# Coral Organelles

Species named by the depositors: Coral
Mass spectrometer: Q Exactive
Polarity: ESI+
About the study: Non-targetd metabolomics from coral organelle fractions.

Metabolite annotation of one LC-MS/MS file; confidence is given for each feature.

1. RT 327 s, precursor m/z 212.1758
[152.143, 46%] <C10H18N+>; [170.154, 100%] <C10H20NO+>; [212.175, 71%] <C11H22N3O+ precursor>
Interpretation: Composition C11H22N3O+; not identified further. Confidence 0.98.

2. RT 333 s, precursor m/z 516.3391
[86.097, 100%] <C5H12N+>; [132.102, 7%] <C6H14NO2+>; [140.068, 5%]; [142.123, 5%] <C8H16NO+>; [143.118, 48%] <C7H15N2O+>; [171.113, 27%] <C8H15N2O2+>; [187.144, 21%] <C9H19N2O2+>; [197.128, 5%] <C10H17N2O2+>; [215.139, 32%] <C10H19N2O3+>; [233.150, 32%] <C10H21N2O4+>; [239.175, 6%] <C13H23N2O2+>; [243.134, 5%] <C11H19N2O4+>; [284.198, 20%] <C14H26N3O3+>; [328.224, 14%] <C16H30N3O4+>; [340.223, 5%] <C17H30N3O4+>; [346.234, 5%] <C16H32N3O5+>; [385.244, 13%] <C18H33N4O5+>; [498.328, 11%] <C24H44N5O6+>
Interpretation: C24H46N5O7+; most likely C24H45N5O7 as [M+H]+. No structure assigned. Class: Carboxylic acids and derivatives. Confidence 0.98.

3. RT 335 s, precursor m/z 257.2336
[86.097, 9%] <C5H12N+>; [95.085, 3%] <C7H11+>; [114.103, 2%] <C5H12N3+>; [128.118, 12%] <C6H14N3+>; [140.068, 5%]; [145.145, 2%] <C6H17N4+>; [197.201, 13%] <C12H25N2+>; [198.185, 43%] <C12H24NO+>; [215.212, 3%] <C12H27N2O+>; [240.207, 39%] <C13H26N3O+>; [257.234, 100%] <C13H29N4O+ precursor>
Interpretation: C13H29N4O+; most likely C13H28N4O as [M+H]+. No structure assigned. Class: Fatty Acyls. Confidence 0.93.

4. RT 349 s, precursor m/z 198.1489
[79.054, 15%] <C6H7+>; [81.070, 19%] <C6H9+>; [91.054, 19%] <C7H7+>; [93.057, 72%] <C6H7N+•>; [93.070, 21%] <C7H9+>; [95.085, 15%] <C7H11+>; [97.065, 19%] <C6H9O+>; [106.065, 19%] <C7H8N+>; [107.086, 27%] <C8H11+>; [132.081, 26%] <C9H10N+>; [135.117, 77%] <C10H15+>; [148.112, 21%] <C10H14N+>; [152.143, 68%] <C10H18N+>; [153.128, 35%] <C10H17O+>; [161.120, 17%] <C11H15N+•>; [170.154, 17%] <C10H20NO+>; [184.803, 39%]; [198.149, 100%] <C11H20NO2+ precursor>
Interpretation: Composition C11H20NO2+; not identified further. Confidence 0.98.
Possible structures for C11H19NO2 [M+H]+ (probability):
  azacyclododecane-2,12-dione, O=C1CCCCCCCCCC(=O)N1 (0.16)
  not listed (0.84)

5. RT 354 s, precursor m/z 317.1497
[86.097, 8%] <C5H12N+>; [106.050, 13%] <C3H8NO3+>; [132.081, 4%] <C9H10N+>; [134.060, 4%] <C8H8NO+>; [136.076, 21%] <C8H10NO+>; [148.076, 67%] <C9H10NO+>; [166.086, 74%] <C9H12NO2+>; [174.091, 12%] <C11H12NO+>; [176.071, 7%] <C10H10NO2+>; [184.134, 5%]; [194.081, 100%] <C10H12NO3+>; [229.134, 10%] <C14H17N2O+>; [257.129, 4%] <C15H17N2O2+>; [271.144, 22%] <C16H19N2O2+>; [299.138, 14%]
Interpretation: C17H21N2O4+; most likely C17H20N2O4 as [M+H]+. No structure assigned. Confidence 0.84.
Possible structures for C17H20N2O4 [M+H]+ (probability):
  Cc1c(C=O)[nH]c(Cc2[nH]c(C=O)c(C)c2CCC(=O)O)c1C (in silico) (0.13)
  Cc1c(C=O)[nH]c(Cc2[nH]c(C=O)c(CCC(=O)O)c2C)c1C (in silico) (0.03)
  not listed (0.84)

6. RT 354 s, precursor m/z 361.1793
[84.045, 20%] <C4H6NO+>; [113.042, 5%] <C6H9S+>; [127.058, 7%] <C7H11S+>; [130.050, 7%] <C5H8NO3+>; [135.117, 12%] <C10H15+>; [157.105, 4%] <C9H17S+>; [169.105, 99%] <C10H17S+>; [181.122, 5%] <C11H17O2+>; [186.131, 19%] <C10H20NS+>; [215.110, 100%] <C11H19O2S+>; [232.137, 24%] <C11H22NO2S+>; [298.147, 5%] <C15H24NO3S+>; [344.152, 4%]; [361.179, 14%] <C16H29N2O5S+ precursor>
Interpretation: Tentative composition C16H29N2O5S+. Confidence 0.51.

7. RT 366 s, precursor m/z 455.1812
[86.097, 58%] <C5H12N+>; [119.073, 8%]; [223.075, 10%] <C15H11O2+>; [225.091, 16%] <C15H13O2+>; [240.102, 47%] <C15H14NO2+>; [251.069, 5%]; [268.097, 8%] <C16H14NO3+>; [269.082, 7%] <C16H13O4+>; [286.108, 14%] <C16H16NO4+>; [296.092, 5%] <C17H14NO4+>; [308.165, 4%] <C20H22NO2+>; [313.118, 5%] <C17H17N2O4+>; [325.120, 5%]; [353.187, 6%] <C21H25N2O3+>; [381.181, 56%] <C22H25N2O4+>; [399.191, 13%] <C22H27N2O5+>; [409.176, 45%] <C23H25N2O5+>; [427.186, 100%] <C23H27N2O6+>
Interpretation: C24H27N2O7+; most likely C24H26N2O7 as [M+H]+. No structure assigned. Confidence 0.98.

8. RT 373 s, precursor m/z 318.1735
[88.076, 9%] <C4H10NO+>; [95.086, 9%] <C7H11+>; [97.065, 29%] <C6H9O+>; [99.044, 28%] <C5H7O2+>; [101.060, 23%] <C5H9O2+>; [109.102, 9%] <C8H13+>; [115.075, 11%] <C6H11O2+>; [127.058, 16%] <C7H11S+>; [157.086, 10%] <C8H13O3+>; [167.089, 19%] <C10H15S+>; [169.105, 65%] <C10H17S+>; [184.116, 38%] <C10H18NS+>; [186.131, 13%] <C10H20NS+>; [198.149, 14%] <C11H20NO2+>; [202.126, 41%] <C10H20NOS+>; [248.132, 100%] <C11H22NO3S+>; [256.173, 14%] <C14H26NOS+>; [282.152, 24%] <C15H24NO2S+>
Interpretation: C15H28NO4S+; most likely C15H27NO4S as [M+H]+. No structure assigned. Class: Carboxylic acids and derivatives. Confidence 0.85.

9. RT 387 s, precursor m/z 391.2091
[84.081, 4%]; [149.023, 89%] <C8H5O3+>; [167.034, 8%] <C8H7O4+>; [207.099, 4%] <C10H16NaO3+>; [373.199, 50%] <C20H30NaO5+>; [391.210, 100%] <C20H32NaO6+ precursor>
Interpretation: C20H32NaO6+; most likely C20H32O6 as [M+Na]+. No structure assigned. Class: Fatty Acyls. Confidence 0.96.

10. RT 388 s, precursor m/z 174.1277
[80.062, 8%]; [92.049, 19%] <C6H6N+>; [93.057, 96%] <C6H7N+•>; [94.065, 9%] <C6H8N+>; [106.065, 49%] <C7H8N+>; [107.073, 10%] <C7H9N+•>; [118.065, 20%] <C8H8N+>; [120.081, 10%] <C8H10N+>; [130.065, 16%] <C9H8N+>; [132.081, 59%] <C9H10N+>; [133.089, 17%] <C9H11N+•>; [134.097, 8%] <C9H12N+>; [141.104, 87%]; [146.096, 22%] <C10H12N+>; [147.104, 26%] <C10H13N+•>; [160.112, 9%] <C11H14N+>; [170.097, 11%]; [174.128, 100%] <C12H16N+ precursor>
Interpretation: Composition C12H16N+; not identified further. Confidence 0.99.

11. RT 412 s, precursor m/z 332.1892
[87.026, 4%] <C4H7S+>; [93.070, 5%] <C7H9+>; [102.092, 11%] <C5H12NO+>; [114.037, 7%] <C5H8NS+>; [127.058, 12%] <C7H11S+>; [141.073, 7%] <C8H13S+>; [150.128, 4%] <C10H16N+>; [167.089, 21%] <C10H15S+>; [169.105, 50%] <C10H17S+>; [184.116, 37%] <C10H18NS+>; [186.131, 13%] <C10H20NS+>; [198.149, 20%] <C11H20NO2+>; [202.126, 46%] <C10H20NOS+>; [230.121, 4%] <C11H20NO2S+>; [248.132, 100%] <C11H22NO3S+>; [270.189, 13%] <C15H28NOS+>; [296.168, 17%] <C16H26NO2S+>; [332.189, 5%] <C16H30NO4S+ precursor>
Interpretation: C16H30NO4S+; most likely C16H29NO4S as [M+H]+. No structure assigned. Confidence 0.90.

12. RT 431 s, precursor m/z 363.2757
[90.977, 15%]; [112.087, 37%] <C5H10N3+>; [158.965, 11%]; [234.185, 13%] <C15H24NO+>; [285.233, 5%] <C19H29N2+>; [286.217, 7%] <C19H28NO+>; [303.243, 7%] <C19H31N2O+>; [328.238, 7%] <C20H30N3O+>; [345.266, 100%] <C20H33N4O+>; [363.276, 96%] <C20H35N4O2+ precursor>
Interpretation: Best formula C20H34N4O2 as [M+H]+; not identified further.

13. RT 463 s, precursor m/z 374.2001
[85.065, 30%] <C5H9O+>; [155.089, 10%] <C9H15S+>; [157.105, 16%] <C9H17S+>; [167.089, 8%] <C10H15S+>; [184.116, 5%] <C10H18NS+>; [185.100, 51%] <C10H17OS+>; [202.126, 14%] <C10H20NOS+>; [213.095, 27%] <C11H17O2S+>; [230.121, 13%] <C11H20NO2S+>; [231.105, 4%] <C11H19O3S+>; [248.132, 100%] <C11H22NO3S+>; [356.189, 8%] <C18H30NO4S+>; [374.200, 35%] <C18H32NO5S+ precursor>
Interpretation: C18H32NO5S+; most likely C18H31NO5S as [M+H]+. No structure assigned. Confidence 0.96.

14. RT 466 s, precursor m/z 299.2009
[79.054, 13%] <C6H7+>; [91.054, 11%] <C7H7+>; [93.070, 14%] <C7H9+>; [105.070, 14%] <C8H9+>; [117.070, 11%] <C9H9+>; [119.086, 11%] <C9H11+>; [129.070, 23%] <C10H9+>; [131.086, 17%] <C10H11+>; [143.086, 16%] <C11H11+>; [145.101, 12%] <C11H13+>; [157.101, 21%] <C12H13+>; [171.117, 19%] <C13H15+>; [183.117, 12%] <C14H15+>; [185.133, 14%] <C14H17+>; [197.133, 14%] <C15H17+>; [215.144, 15%] <C15H19O+>; [281.190, 22%] <C20H25O+>; [299.201, 100%] <C20H27O2+ precursor>
Interpretation: Composition C20H27O2+; not identified further. Confidence 1.00.

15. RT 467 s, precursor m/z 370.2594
[79.054, 30%] <C6H7+>; [81.070, 27%] <C6H9+>; [91.054, 67%] <C7H7+>; [93.070, 44%] <C7H9+>; [105.070, 44%] <C8H9+>; [107.086, 26%] <C8H11+>; [117.070, 55%] <C9H9+>; [119.086, 47%] <C9H11+>; [121.101, 25%] <C9H13+>; [131.086, 48%] <C10H11+>; [133.101, 99%] <C10H13+>; [143.086, 41%] <C11H11+>; [145.101, 28%] <C11H13+>; [157.101, 23%] <C12H13+>; [161.096, 100%] <C11H13O+>; [171.117, 28%] <C13H15+>; [179.107, 45%] <C11H15O2+>; [299.201, 39%] <C20H27O2+>
Interpretation: Composition C20H36NO5+; not identified further. Confidence 1.00.

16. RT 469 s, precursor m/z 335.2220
[79.054, 36%] <C6H7+>; [81.070, 49%] <C6H9+>; [91.054, 35%] <C7H7+>; [93.070, 51%] <C7H9+>; [95.086, 31%] <C7H11+>; [105.070, 38%] <C8H9+>; [117.070, 31%] <C9H9+>; [119.086, 35%] <C9H11+>; [131.086, 40%] <C10H11+>; [133.101, 47%] <C10H13+>; [135.117, 32%] <C10H15+>; [143.086, 32%] <C11H11+>; [159.117, 33%] <C12H15+>; [161.133, 31%] <C12H17+>; [171.117, 34%] <C13H15+>; [281.190, 35%] <C20H25O+>; [299.201, 100%] <C20H27O2+>; [317.211, 38%] <C20H29O3+>
Interpretation: Composition C20H31O4+; not identified further. Confidence 1.00.

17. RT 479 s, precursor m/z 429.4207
[98.097, 6%] <C6H12N+>; [138.128, 12%] <C9H16N+>; [140.143, 100%] <C9H18N+>; [290.284, 10%] <C20H36N+>; [429.421, 26%] <C29H53N2+ precursor>
Interpretation: Composition C29H53N2+; not identified further. Confidence 0.99.

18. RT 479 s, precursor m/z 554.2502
[86.097, 74%] <C5H12N+>; [140.068, 9%]; [254.118, 10%] <C16H16NO2+>; [269.129, 53%] <C16H17N2O2+>; [298.108, 10%] <C17H16NO4+>; [315.134, 22%] <C17H19N2O4+>; [339.208, 8%]; [343.129, 10%] <C18H19N2O5+>; [367.166, 45%] <C21H23N2O4+>; [383.195, 10%]; [395.162, 16%]; [411.192, 57%] <C23H27N2O5+>; [413.171, 73%] <C22H25N2O6+>; [441.167, 40%] <C23H25N2O7+>; [480.247, 14%]; [481.232, 12%] <C27H33N2O6+>; [526.254, 100%] <C28H36N3O7+>; [554.252, 21%] <C29H36N3O8+ precursor>
Interpretation: C29H36N3O8+; most likely C29H35N3O8 as [M+H]+. No structure assigned. Class: Carboxylic acids and derivatives. Confidence 0.98.

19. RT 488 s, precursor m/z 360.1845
[81.070, 5%] <C6H9+>; [88.022, 21%] <C3H6NS+>; [93.070, 5%] <C7H9+>; [99.044, 9%] <C5H7O2+>; [100.040, 8%] <C4H6NO2+>; [109.101, 6%] <C8H13+>; [111.117, 17%] <C8H15+>; [113.060, 5%] <C6H9O2+>; [121.101, 5%] <C9H13+>; [123.081, 6%] <C8H11O+>; [126.055, 5%] <C6H8NO2+>; [134.027, 100%] <C4H8NO2S+>; [186.058, 4%] <C8H12NO2S+>; [198.076, 28%] <C9H12NO4+>; [230.048, 16%] <C9H12NO4S+>; [232.063, 33%] <C9H14NO4S+>; [342.170, 5%]; [360.179, 5%]
Interpretation: C17H30NO5S+; most likely C17H29NO5S as [M+H]+. No structure assigned. Confidence 0.81.

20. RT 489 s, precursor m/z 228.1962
[81.070, 42%] <C6H9+>; [83.086, 36%] <C6H11+>; [93.070, 12%] <C7H9+>; [95.086, 100%] <C7H11+>; [97.065, 8%] <C6H9O+>; [97.101, 28%] <C7H13+>; [109.101, 65%] <C8H13+>; [111.081, 10%] <C7H11O+>; [119.086, 18%] <C9H11+>; [123.117, 8%] <C9H15+>; [133.101, 22%] <C10H13+>; [137.096, 11%]; [147.117, 12%] <C11H15+>; [151.148, 11%] <C11H19+>; [175.148, 70%] <C13H19+>; [193.159, 29%] <C13H21O+>; [211.170, 10%] <C13H23O2+>; [228.197, 13%] <C13H26NO2+ precursor>
Interpretation: Composition C13H26NO2+; not identified further. Class: Fatty Acyls. Confidence 1.00.

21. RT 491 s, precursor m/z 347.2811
[80.948, 1%]; [105.070, 1%] <C8H9+>; [149.060, 1%]; [150.091, 3%] <C9H12NO+>; [192.113, 11%] <C10H14N3O+>; [246.186, 1%] <C16H24NO+>; [285.233, 2%] <C19H29N2+>; [288.232, 18%] <C19H30NO+>; [329.267, 1%]; [330.254, 13%] <C20H32N3O+>; [347.281, 100%] <C20H35N4O+ precursor>
Interpretation: Composition C20H35N4O+; not identified further. Confidence 0.99.

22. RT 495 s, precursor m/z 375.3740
[84.081, 79%] <C5H10N+>; [86.097, 6%] <C5H12N+>; [98.097, 100%] <C6H12N+>; [115.123, 16%] <C6H15N2+>; [375.374, 38%] <C25H47N2+ precursor>
Interpretation: Level 4: C25H47N2+.

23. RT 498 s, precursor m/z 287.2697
[226.217, 100%] <C14H28NO+>; [252.232, 5%] <C16H30NO+>; [270.243, 19%] <C16H32NO2+>; [287.271, 23%] <C16H35N2O2+ precursor>
Interpretation: C16H35N2O2+; most likely C16H34N2O2 as [M+H]+. No structure assigned. Confidence 0.97.
Possible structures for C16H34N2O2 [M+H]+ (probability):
  N-[2-(2-hydroxyethylamino)ethyl]dodecanamide, CCCCCCCCCCCC(=O)NCCNCCO (0.47)
  N-(2-aminoethyl)-N-(2-hydroxyethyl)dodecanamide, CCCCCCCCCCCC(=O)N(CCN)CCO (0.05)
  not listed (0.48)

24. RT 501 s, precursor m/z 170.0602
[81.070, 1%]; [87.956, 2%]; [93.057, 1%]; [93.879, 1%]; [101.994, 1%]; [106.066, 1%]; [109.065, 1%]; [110.068, 4%]; [111.045, 1%]; [111.080, 1%]; [115.054, 12%] <C9H7+>; [118.066, 1%]; [124.076, 1%]; [124.084, 3%]; [140.097, 1%]; [141.104, 3%]; [142.065, 10%] <C10H8N+>; [170.060, 100%] <C11H8NO+ precursor>
Interpretation: Composition C11H8NO+; not identified further. Confidence 1.00.
Possible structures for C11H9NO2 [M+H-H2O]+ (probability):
  Indoleacrylic acid, O=C(O)C=Cc1c[nH]c2ccccc12 (0.30)
  3-amino-2-naphthoic acid, Nc1cc2ccccc2cc1C(=O)O (0.03)
  not listed (0.67)

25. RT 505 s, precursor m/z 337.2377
[79.054, 30%] <C6H7+>; [81.070, 36%] <C6H9+>; [91.054, 33%] <C7H7+>; [93.070, 47%] <C7H9+>; [95.086, 26%] <C7H11+>; [105.070, 35%] <C8H9+>; [107.086, 31%] <C8H11+>; [117.070, 29%] <C9H9+>; [119.086, 33%] <C9H11+>; [121.101, 23%] <C9H13+>; [131.086, 43%] <C10H11+>; [135.081, 25%] <C9H11O+>; [143.086, 23%] <C11H11+>; [145.101, 23%] <C11H13+>; [171.117, 24%] <C13H15+>; [217.159, 32%] <C15H21O+>; [283.206, 38%] <C20H27O+>; [301.216, 100%] <C20H29O2+>
Interpretation: Composition C20H33O4+; not identified further. Confidence 1.00.

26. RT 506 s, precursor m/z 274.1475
[93.057, 17%] <C6H7N+•>; [109.101, 16%] <C8H13+>; [111.081, 15%] <C7H11O+>; [113.060, 41%] <C6H9O2+>; [127.058, 14%] <C7H11S+>; [131.070, 18%] <C6H11O3+>; [169.105, 100%] <C10H17S+>; [193.122, 20%] <C12H17O2+>; [197.144, 15%]; [211.134, 16%] <C12H19O3+>; [215.110, 34%] <C11H19O2S+>; [221.117, 14%]; [228.142, 19%] <C12H22NOS+>; [230.191, 19%]; [232.137, 14%] <C11H22NO2S+>; [239.128, 25%]; [257.166, 19%]; [268.206, 15%]
Interpretation: C13H24NO3S+; most likely C13H23NO3S as [M+H]+. No structure assigned. Class: Carboxylic acids and derivatives. Confidence 0.93.

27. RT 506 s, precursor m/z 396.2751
[79.054, 58%] <C6H7+>; [81.070, 65%] <C6H9+>; [91.054, 92%] <C7H7+>; [93.070, 64%] <C7H9+>; [105.070, 65%] <C8H9+>; [117.070, 100%] <C9H9+>; [119.086, 61%] <C9H11+>; [129.070, 65%] <C10H9+>; [131.086, 100%] <C10H11+>; [141.070, 60%] <C11H9+>; [143.086, 78%] <C11H11+>; [145.101, 81%] <C11H13+>; [155.010, 79%]; [157.101, 57%] <C12H13+>; [169.101, 92%] <C13H13+>; [171.117, 51%] <C13H15+>; [181.101, 50%] <C14H13+>; [183.117, 59%] <C14H15+>
Interpretation: Composition C22H38NO5+; not identified further. Confidence 1.00.

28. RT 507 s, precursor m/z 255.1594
[95.086, 5%] <C7H11+>; [109.101, 16%] <C8H13+>; [125.096, 4%] <C8H13O+>; [137.096, 7%] <C9H13O+>; [139.075, 13%] <C8H11O2+>; [149.133, 12%] <C11H17+>; [151.148, 12%] <C11H19+>; [167.143, 9%] <C11H19O+>; [195.138, 100%] <C12H19O2+>; [255.159, 10%] <C14H23O4+ precursor>
Interpretation: Composition C14H23O4+; not identified further. Confidence 0.99.

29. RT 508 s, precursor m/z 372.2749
[79.054, 11%] <C6H7+>; [81.070, 18%] <C6H9+>; [91.054, 10%] <C7H7+>; [93.070, 29%] <C7H9+>; [95.049, 12%] <C6H7O+>; [95.086, 12%] <C7H11+>; [97.065, 8%] <C6H9O+>; [109.065, 9%] <C7H9O+>; [111.081, 39%] <C7H11O+>; [121.065, 10%] <C8H9O+>; [131.086, 8%] <C10H11+>; [137.060, 19%] <C8H9O2+>; [139.075, 100%] <C8H11O2+>; [149.133, 8%] <C11H17+>; [157.086, 20%] <C8H13O3+>; [217.159, 8%]; [283.206, 8%] <C20H27O+>; [301.216, 22%] <C20H29O2+>
Interpretation: C20H38NO5+; most likely C20H34O5 as [M+NH4]+. No structure assigned. Class: Fatty Acyls. Confidence 0.98.
